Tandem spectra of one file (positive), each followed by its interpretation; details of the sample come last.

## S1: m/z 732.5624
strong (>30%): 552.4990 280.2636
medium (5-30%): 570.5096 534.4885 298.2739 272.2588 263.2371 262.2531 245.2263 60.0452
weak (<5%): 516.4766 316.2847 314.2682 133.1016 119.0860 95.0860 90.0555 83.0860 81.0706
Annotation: Ion C40H78NO10+, likely [M+H]+ of C40H77NO10; structure open. RT = 7.8 min.
Assigned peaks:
- 60.0452 C2H6NO+
- 245.2263 C18H29+
- 262.2531 C18H32N+
- 263.2371 C18H31O+
- 272.2588 C16H34NO2+
- 280.2636 C18H34NO+
- 298.2739 C18H36NO2+
- 314.2682 C18H36NO3+
- 534.4885 C34H64NO3+ (loss of C6H14O7)
- 552.4990 C34H66NO4+ (loss of C6H12O6)
- 570.5096 C34H68NO5+ (loss of C6H10O5)

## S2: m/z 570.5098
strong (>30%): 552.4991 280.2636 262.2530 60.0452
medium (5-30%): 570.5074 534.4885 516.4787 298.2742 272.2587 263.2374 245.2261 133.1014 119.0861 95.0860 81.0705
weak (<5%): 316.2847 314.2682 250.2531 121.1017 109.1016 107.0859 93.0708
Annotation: Ion formula C34H68NO5+; adduct and structure open. RT = 7.8 min.
Assigned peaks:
- 60.0452 C2H6NO+
- 81.0705 C6H9+
- 93.0708 C7H9+
- 95.0860 C7H11+
- 107.0859 C8H11+
- 109.1016 C8H13+
- 119.0861 C9H11+
- 121.1017 C9H13+
- 133.1014 C10H13+
- 245.2261 C18H29+
- 250.2531 C17H32N+
- 262.2530 C18H32N+
- 263.2374 C18H31O+
- 272.2587 C16H34NO2+
- 280.2636 C18H34NO+
- 298.2742 C18H36NO2+
- 314.2682 C18H36NO3+
- 316.2847 C18H38NO3+
- 516.4787 C34H62NO2+ (loss of 3 H2O)
- 534.4885 C34H64NO3+ (loss of 2 H2O)
- 552.4991 C34H66NO4+ (loss of H2O)
- 570.5074 precursor

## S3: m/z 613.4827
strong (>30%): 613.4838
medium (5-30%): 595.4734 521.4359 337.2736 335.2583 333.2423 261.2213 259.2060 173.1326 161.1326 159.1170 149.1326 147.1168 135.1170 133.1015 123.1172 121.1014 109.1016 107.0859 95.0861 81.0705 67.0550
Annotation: Ion C39H65O5+, likely [M+H]+ of C39H64O5; structure open. RT = 8.3 min.
Assigned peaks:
- 67.0550 C5H7+
- 81.0705 C6H9+
- 95.0861 C7H11+
- 107.0859 C8H11+
- 109.1016 C8H13+
- 121.1014 C9H13+
- 123.1172 C9H15+
- 133.1015 C10H13+
- 135.1170 C10H15+
- 147.1168 C11H15+
- 149.1326 C11H17+
- 159.1170 C12H15+
- 161.1326 C12H17+
- 173.1326 C13H17+
- 259.2060 C18H27O+
- 261.2213 C18H29O+
- 333.2423 C21H33O3+
- 335.2583 C21H35O3+
- 337.2736 C21H37O3+
- 521.4359 C36H57O2+ (loss of C3H8O3)
- 595.4734 C39H63O4+ (loss of H2O)
- 613.4838 precursor

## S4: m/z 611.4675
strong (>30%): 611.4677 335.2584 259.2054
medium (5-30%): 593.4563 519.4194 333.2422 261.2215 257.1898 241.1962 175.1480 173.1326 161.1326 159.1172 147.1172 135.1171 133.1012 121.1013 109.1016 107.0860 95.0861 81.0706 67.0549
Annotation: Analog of DG 36:6; mass difference -2.0157, -H2. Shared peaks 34, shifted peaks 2. So [M+H]+ of C39H62O5. The scaffold is a hypothesis. RT = 7.7 min.
Assigned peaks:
- 67.0549 C5H7+
- 81.0706 C6H9+
- 95.0861 C7H11+
- 107.0860 C8H11+
- 109.1016 C8H13+
- 121.1013 C9H13+
- 133.1012 C10H13+
- 135.1171 C10H15+
- 147.1172 C11H15+
- 159.1172 C12H15+
- 161.1326 C12H17+
- 173.1326 C13H17+
- 175.1480 C13H19+
- 257.1898 C18H25O+
- 259.2054 C18H27O+
- 261.2215 C18H29O+
- 333.2422 C21H33O3+
- 335.2584 C21H35O3+
- 611.4677 precursor

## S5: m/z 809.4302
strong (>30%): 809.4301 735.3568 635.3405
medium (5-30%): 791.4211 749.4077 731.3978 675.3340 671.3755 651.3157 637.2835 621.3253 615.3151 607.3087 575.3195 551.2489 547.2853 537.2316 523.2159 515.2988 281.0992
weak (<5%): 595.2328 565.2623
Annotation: No annotation. RT = 8.3 min

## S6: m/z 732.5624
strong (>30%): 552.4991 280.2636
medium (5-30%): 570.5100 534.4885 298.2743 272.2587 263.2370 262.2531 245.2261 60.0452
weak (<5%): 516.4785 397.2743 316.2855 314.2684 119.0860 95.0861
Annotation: Ion C40H78NO10+, likely [M+H]+ of C40H77NO10; structure open. Likely class: Sphingolipids. RT = 7.8 min.
Assigned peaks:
- 60.0452 C2H6NO+
- 245.2261 C18H29+
- 262.2531 C18H32N+
- 263.2370 C18H31O+
- 272.2587 C16H34NO2+
- 280.2636 C18H34NO+
- 298.2743 C18H36NO2+
- 534.4885 C34H64NO3+ (loss of C6H14O7)
- 552.4991 C34H66NO4+ (loss of C6H12O6)
- 570.5100 C34H68NO5+ (loss of C6H10O5)

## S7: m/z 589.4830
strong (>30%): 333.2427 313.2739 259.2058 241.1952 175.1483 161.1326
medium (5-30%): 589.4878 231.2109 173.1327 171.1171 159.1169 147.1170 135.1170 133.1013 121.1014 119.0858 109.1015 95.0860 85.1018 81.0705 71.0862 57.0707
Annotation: Ion C37H65O5+, likely [M+H]+ of C37H64O5; structure open. Likely class: Glycerolipids. RT = 8.2 min.
Assigned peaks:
- 57.0707 C4H9+
- 71.0862 C5H11+
- 81.0705 C6H9+
- 85.1018 C6H13+
- 95.0860 C7H11+
- 109.1015 C8H13+
- 119.0858 C9H11+
- 121.1014 C9H13+
- 133.1013 C10H13+
- 135.1170 C10H15+
- 147.1170 C11H15+
- 159.1169 C12H15+
- 161.1326 C12H17+
- 171.1171 C13H15+
- 173.1327 C13H17+
- 175.1483 C13H19+
- 231.2109 C17H27+
- 241.1952 C18H25+
- 259.2058 C18H27O+
- 313.2739 C19H37O3+
- 333.2427 C21H33O3+
- 589.4878 precursor

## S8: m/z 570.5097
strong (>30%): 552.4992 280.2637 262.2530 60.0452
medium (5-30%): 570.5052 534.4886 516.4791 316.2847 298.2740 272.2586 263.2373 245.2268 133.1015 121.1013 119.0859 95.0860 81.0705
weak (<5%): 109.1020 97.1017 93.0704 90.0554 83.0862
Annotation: Ion formula C34H68NO5+; adduct and structure open. RT = 7.8 min.
Assigned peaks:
- 60.0452 C2H6NO+
- 81.0705 C6H9+
- 83.0862 C6H11+
- 90.0554 C3H8NO2+
- 93.0704 C7H9+
- 95.0860 C7H11+
- 97.1017 C7H13+
- 109.1020 C8H13+
- 119.0859 C9H11+
- 121.1013 C9H13+
- 133.1015 C10H13+
- 245.2268 C18H29+
- 262.2530 C18H32N+
- 263.2373 C18H31O+
- 272.2586 C16H34NO2+
- 280.2637 C18H34NO+
- 298.2740 C18H36NO2+
- 316.2847 C18H38NO3+
- 516.4791 C34H62NO2+ (loss of 3 H2O)
- 534.4886 C34H64NO3+ (loss of 2 H2O)
- 552.4992 C34H66NO4+ (loss of H2O)
- 570.5052 precursor

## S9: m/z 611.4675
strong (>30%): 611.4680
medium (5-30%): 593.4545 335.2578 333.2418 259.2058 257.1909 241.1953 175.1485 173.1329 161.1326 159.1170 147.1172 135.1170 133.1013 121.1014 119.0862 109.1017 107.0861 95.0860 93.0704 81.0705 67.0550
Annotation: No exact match. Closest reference: DG 36:6 ([M+H]+ 613.4827), shifted by -2.0157 (-H2). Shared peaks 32, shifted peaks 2. Likely C39H62O5, observed as [M+H]+. The scaffold is a hypothesis. RT = 7.8 min.
Assigned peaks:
- 67.0550 C5H7+
- 81.0705 C6H9+
- 93.0704 C7H9+
- 95.0860 C7H11+
- 107.0861 C8H11+
- 109.1017 C8H13+
- 119.0862 C9H11+
- 121.1014 C9H13+
- 133.1013 C10H13+
- 135.1170 C10H15+
- 147.1172 C11H15+
- 159.1170 C12H15+
- 161.1326 C12H17+
- 173.1329 C13H17+
- 175.1485 C13H19+
- 257.1909 C18H25O+
- 259.2058 C18H27O+
- 333.2418 C21H33O3+
- 335.2578 C21H35O3+
- 611.4680 precursor

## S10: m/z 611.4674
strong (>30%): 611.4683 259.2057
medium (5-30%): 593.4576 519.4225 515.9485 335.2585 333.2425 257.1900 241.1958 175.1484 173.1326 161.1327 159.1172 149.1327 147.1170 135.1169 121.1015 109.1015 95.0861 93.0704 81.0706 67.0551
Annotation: Level 3: related to DG 36:6, with -H2 (-2.0157 Da). (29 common, 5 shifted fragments) Ion C39H63O5+, neutral C39H62O5. The formula is firmer than the structure. RT = 7.9 min.
Assigned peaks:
- 67.0551 C5H7+
- 81.0706 C6H9+
- 93.0704 C7H9+
- 95.0861 C7H11+
- 109.1015 C8H13+
- 121.1015 C9H13+
- 135.1169 C10H15+
- 147.1170 C11H15+
- 149.1327 C11H17+
- 159.1172 C12H15+
- 161.1327 C12H17+
- 173.1326 C13H17+
- 175.1484 C13H19+
- 257.1900 C18H25O+
- 259.2057 C18H27O+
- 333.2425 C21H33O3+
- 335.2585 C21H35O3+
- 611.4683 precursor

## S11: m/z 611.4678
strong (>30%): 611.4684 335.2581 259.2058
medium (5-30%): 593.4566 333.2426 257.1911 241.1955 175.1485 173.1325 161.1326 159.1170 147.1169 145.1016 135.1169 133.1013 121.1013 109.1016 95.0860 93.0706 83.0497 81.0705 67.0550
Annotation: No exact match. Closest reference: DG 36:6 ([M+H]+ 613.4827), shifted by -2.0157 (-H2). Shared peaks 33, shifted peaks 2. So [M+H]+ of C39H62O5. The formula is firmer than the structure. RT = 7.9 min.
Assigned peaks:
- 67.0550 C5H7+
- 81.0705 C6H9+
- 93.0706 C7H9+
- 95.0860 C7H11+
- 109.1016 C8H13+
- 121.1013 C9H13+
- 133.1013 C10H13+
- 135.1169 C10H15+
- 145.1016 C11H13+
- 147.1169 C11H15+
- 159.1170 C12H15+
- 161.1326 C12H17+
- 173.1325 C13H17+
- 175.1485 C13H19+
- 257.1911 C18H25O+
- 259.2058 C18H27O+
- 333.2426 C21H33O3+
- 335.2581 C21H35O3+
- 611.4684 precursor

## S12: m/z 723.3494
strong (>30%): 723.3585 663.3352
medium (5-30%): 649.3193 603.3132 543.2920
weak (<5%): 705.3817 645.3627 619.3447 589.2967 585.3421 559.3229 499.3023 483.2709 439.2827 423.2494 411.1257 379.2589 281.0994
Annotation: Unassigned. RT = 7.9 min

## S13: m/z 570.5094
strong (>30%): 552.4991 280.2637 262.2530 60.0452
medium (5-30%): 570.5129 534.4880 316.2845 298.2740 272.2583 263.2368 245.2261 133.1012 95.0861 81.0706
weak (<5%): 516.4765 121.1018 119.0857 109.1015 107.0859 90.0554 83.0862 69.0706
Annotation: Ion formula C34H68NO5+; adduct and structure open. RT = 7.8 min.
Assigned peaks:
- 60.0452 C2H6NO+
- 81.0706 C6H9+
- 95.0861 C7H11+
- 107.0859 C8H11+
- 119.0857 C9H11+
- 121.1018 C9H13+
- 133.1012 C10H13+
- 245.2261 C18H29+
- 262.2530 C18H32N+
- 263.2368 C18H31O+
- 272.2583 C16H34NO2+
- 280.2637 C18H34NO+
- 298.2740 C18H36NO2+
- 316.2845 C18H38NO3+
- 516.4765 C34H62NO2+ (loss of 3 H2O)
- 534.4880 C34H64NO3+ (loss of 2 H2O)
- 552.4991 C34H66NO4+ (loss of H2O)
- 570.5129 precursor

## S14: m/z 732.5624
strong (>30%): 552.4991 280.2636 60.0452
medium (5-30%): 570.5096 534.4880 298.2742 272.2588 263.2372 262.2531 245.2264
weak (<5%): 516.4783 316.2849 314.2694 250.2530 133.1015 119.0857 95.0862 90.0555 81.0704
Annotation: Ion C40H78NO10+, likely [M+H]+ of C40H77NO10; structure open. Likely class: Sphingolipids. RT = 7.8 min.
Assigned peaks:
- 60.0452 C2H6NO+
- 245.2264 C18H29+
- 262.2531 C18H32N+
- 263.2372 C18H31O+
- 272.2588 C16H34NO2+
- 280.2636 C18H34NO+
- 298.2742 C18H36NO2+
- 534.4880 C34H64NO3+ (loss of C6H14O7)
- 552.4991 C34H66NO4+ (loss of C6H12O6)
- 570.5096 C34H68NO5+ (loss of C6H10O5)

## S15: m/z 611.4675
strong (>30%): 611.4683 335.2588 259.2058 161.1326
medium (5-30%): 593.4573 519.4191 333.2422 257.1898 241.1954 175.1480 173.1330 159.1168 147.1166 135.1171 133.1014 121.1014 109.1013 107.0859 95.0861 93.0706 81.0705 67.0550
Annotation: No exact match. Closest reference: DG 36:6 ([M+H]+ 613.4827), shifted by -2.0157 (-H2). 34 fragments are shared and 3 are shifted. Formula C39H62O5, [M+H]+. Probably two fewer hydrogens (one more ring or double bond); the site is not known. Treat the relationship as a lead only. RT = 7.9 min.
Assigned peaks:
- 67.0550 C5H7+
- 81.0705 C6H9+
- 93.0706 C7H9+
- 95.0861 C7H11+
- 107.0859 C8H11+
- 109.1013 C8H13+
- 121.1014 C9H13+
- 133.1014 C10H13+
- 135.1171 C10H15+
- 147.1166 C11H15+
- 159.1168 C12H15+
- 161.1326 C12H17+
- 173.1330 C13H17+
- 175.1480 C13H19+
- 257.1898 C18H25O+
- 259.2058 C18H27O+
- 333.2422 C21H33O3+
- 335.2588 C21H35O3+
- 611.4683 precursor

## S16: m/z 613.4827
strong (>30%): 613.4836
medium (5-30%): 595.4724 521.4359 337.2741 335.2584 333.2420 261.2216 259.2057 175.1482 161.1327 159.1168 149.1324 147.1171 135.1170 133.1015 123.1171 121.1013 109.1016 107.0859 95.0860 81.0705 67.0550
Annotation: Ion C39H65O5+, likely [M+H]+ of C39H64O5; structure open. RT = 8.4 min.
Assigned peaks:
- 67.0550 C5H7+
- 81.0705 C6H9+
- 95.0860 C7H11+
- 107.0859 C8H11+
- 109.1016 C8H13+
- 121.1013 C9H13+
- 123.1171 C9H15+
- 133.1015 C10H13+
- 135.1170 C10H15+
- 147.1171 C11H15+
- 149.1324 C11H17+
- 159.1168 C12H15+
- 161.1327 C12H17+
- 175.1482 C13H19+
- 259.2057 C18H27O+
- 261.2216 C18H29O+
- 333.2420 C21H33O3+
- 335.2584 C21H35O3+
- 337.2741 C21H37O3+
- 521.4359 C36H57O2+ (loss of C3H8O3)
- 595.4724 C39H63O4+ (loss of H2O)
- 613.4836 precursor

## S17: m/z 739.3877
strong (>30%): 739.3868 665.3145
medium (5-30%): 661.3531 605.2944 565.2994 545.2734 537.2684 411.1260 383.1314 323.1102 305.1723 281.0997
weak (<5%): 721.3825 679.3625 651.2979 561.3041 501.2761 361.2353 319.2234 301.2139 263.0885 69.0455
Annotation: Ion C41H49F2N8O3+; neutral C41H48F2N8O3, RDBE 21; structure open. RT = 7.9 min.
Assigned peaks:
- 281.0997 C15H15F2O3+
- 323.1102 C18H13F2N4+
- 651.2979 C36H37F2N8O2+ (loss of C5H12O)
- 665.3145 C37H39F2N8O2+ (loss of C4H10O)
- 721.3825 C41H47F2N8O2+ (loss of H2O)
- 739.3868 precursor

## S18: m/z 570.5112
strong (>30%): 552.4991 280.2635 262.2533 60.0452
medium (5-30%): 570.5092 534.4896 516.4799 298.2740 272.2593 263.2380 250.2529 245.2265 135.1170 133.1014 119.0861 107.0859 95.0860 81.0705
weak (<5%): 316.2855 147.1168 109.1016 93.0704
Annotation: Ion formula C34H68NO5+; adduct and structure open. RT = 7.9 min.
Assigned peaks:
- 60.0452 C2H6NO+
- 81.0705 C6H9+
- 93.0704 C7H9+
- 95.0860 C7H11+
- 107.0859 C8H11+
- 109.1016 C8H13+
- 119.0861 C9H11+
- 133.1014 C10H13+
- 135.1170 C10H15+
- 147.1168 C11H15+
- 245.2265 C18H29+
- 250.2529 C17H32N+
- 262.2533 C18H32N+
- 263.2380 C18H31O+
- 272.2593 C16H34NO2+
- 280.2635 C18H34NO+
- 298.2740 C18H36NO2+
- 316.2855 C18H38NO3+
- 516.4799 C34H62NO2+ (loss of 3 H2O)
- 534.4896 C34H64NO3+ (loss of 2 H2O)
- 552.4991 C34H66NO4+ (loss of H2O)
- 570.5092 precursor

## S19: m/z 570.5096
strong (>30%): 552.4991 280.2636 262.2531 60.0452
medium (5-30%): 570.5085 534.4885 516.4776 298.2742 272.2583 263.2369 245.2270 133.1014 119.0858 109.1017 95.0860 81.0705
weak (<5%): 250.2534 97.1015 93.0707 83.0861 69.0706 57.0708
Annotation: Ion formula C34H68NO5+; adduct and structure open. RT = 7.8 min.
Assigned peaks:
- 57.0708 C4H9+
- 60.0452 C2H6NO+
- 69.0706 C5H9+
- 81.0705 C6H9+
- 83.0861 C6H11+
- 93.0707 C7H9+
- 95.0860 C7H11+
- 97.1015 C7H13+
- 109.1017 C8H13+
- 119.0858 C9H11+
- 133.1014 C10H13+
- 245.2270 C18H29+
- 262.2531 C18H32N+
- 263.2369 C18H31O+
- 272.2583 C16H34NO2+
- 280.2636 C18H34NO+
- 298.2742 C18H36NO2+
- 516.4776 C34H62NO2+ (loss of 3 H2O)
- 534.4885 C34H64NO3+ (loss of 2 H2O)
- 552.4991 C34H66NO4+ (loss of H2O)
- 570.5085 precursor

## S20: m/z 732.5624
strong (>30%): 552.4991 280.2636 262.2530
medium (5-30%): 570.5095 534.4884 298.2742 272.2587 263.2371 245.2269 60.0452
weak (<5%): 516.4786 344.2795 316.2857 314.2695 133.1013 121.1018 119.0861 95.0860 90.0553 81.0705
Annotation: Ion C40H78NO10+, likely [M+H]+ of C40H77NO10; structure open. Likely class: Sphingolipids. RT = 7.8 min.
Assigned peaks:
- 60.0452 C2H6NO+
- 245.2269 C18H29+
- 262.2530 C18H32N+
- 263.2371 C18H31O+
- 272.2587 C16H34NO2+
- 280.2636 C18H34NO+
- 298.2742 C18H36NO2+
- 534.4884 C34H64NO3+ (loss of C6H14O7)
- 552.4991 C34H66NO4+ (loss of C6H12O6)
- 570.5095 C34H68NO5+ (loss of C6H10O5)

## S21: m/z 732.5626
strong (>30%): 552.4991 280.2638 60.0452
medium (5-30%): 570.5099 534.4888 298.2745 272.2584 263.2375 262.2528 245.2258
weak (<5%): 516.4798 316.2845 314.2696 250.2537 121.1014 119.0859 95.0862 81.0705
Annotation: Ion C40H78NO10+, likely [M+H]+ of C40H77NO10; structure open. RT = 7.9 min.
Assigned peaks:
- 60.0452 C2H6NO+
- 245.2258 C18H29+
- 262.2528 C18H32N+
- 263.2375 C18H31O+
- 272.2584 C16H34NO2+
- 280.2638 C18H34NO+
- 298.2745 C18H36NO2+
- 314.2696 C18H36NO3+
- 534.4888 C34H64NO3+ (loss of C6H14O7)
- 552.4991 C34H66NO4+ (loss of C6H12O6)
- 570.5099 C34H68NO5+ (loss of C6H10O5)

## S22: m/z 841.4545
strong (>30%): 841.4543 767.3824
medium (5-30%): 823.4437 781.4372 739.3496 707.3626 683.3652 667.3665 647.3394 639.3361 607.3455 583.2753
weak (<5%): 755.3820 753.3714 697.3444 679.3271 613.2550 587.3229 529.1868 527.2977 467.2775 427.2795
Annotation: Unknown. RT = 8.3 min

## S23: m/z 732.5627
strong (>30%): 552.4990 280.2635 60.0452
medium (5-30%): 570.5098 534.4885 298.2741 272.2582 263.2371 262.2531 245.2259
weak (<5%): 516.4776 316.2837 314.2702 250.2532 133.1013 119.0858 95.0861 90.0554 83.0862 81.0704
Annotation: Ion C40H78NO10+, likely [M+H]+ of C40H77NO10; structure open. RT = 7.9 min.
Assigned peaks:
- 60.0452 C2H6NO+
- 245.2259 C18H29+
- 262.2531 C18H32N+
- 263.2371 C18H31O+
- 272.2582 C16H34NO2+
- 280.2635 C18H34NO+
- 298.2741 C18H36NO2+
- 534.4885 C34H64NO3+ (loss of C6H14O7)
- 552.4990 C34H66NO4+ (loss of C6H12O6)
- 570.5098 C34H68NO5+ (loss of C6H10O5)

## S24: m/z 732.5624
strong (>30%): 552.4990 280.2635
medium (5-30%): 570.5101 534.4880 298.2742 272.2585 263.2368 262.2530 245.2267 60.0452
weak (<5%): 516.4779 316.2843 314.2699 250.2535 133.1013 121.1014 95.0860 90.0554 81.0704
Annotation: Ion C40H78NO10+, likely [M+H]+ of C40H77NO10; structure open. RT = 7.7 min.
Assigned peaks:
- 60.0452 C2H6NO+
- 245.2267 C18H29+
- 262.2530 C18H32N+
- 263.2368 C18H31O+
- 272.2585 C16H34NO2+
- 280.2635 C18H34NO+
- 298.2742 C18H36NO2+
- 534.4880 C34H64NO3+ (loss of C6H14O7)
- 552.4990 C34H66NO4+ (loss of C6H12O6)
- 570.5101 C34H68NO5+ (loss of C6H10O5)

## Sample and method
Sample origin: Betula papyrifera
Instrument: Orbitrap Fusion
Sample: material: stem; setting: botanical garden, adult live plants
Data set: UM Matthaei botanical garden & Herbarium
Keywords: Plant peptides
MassIVE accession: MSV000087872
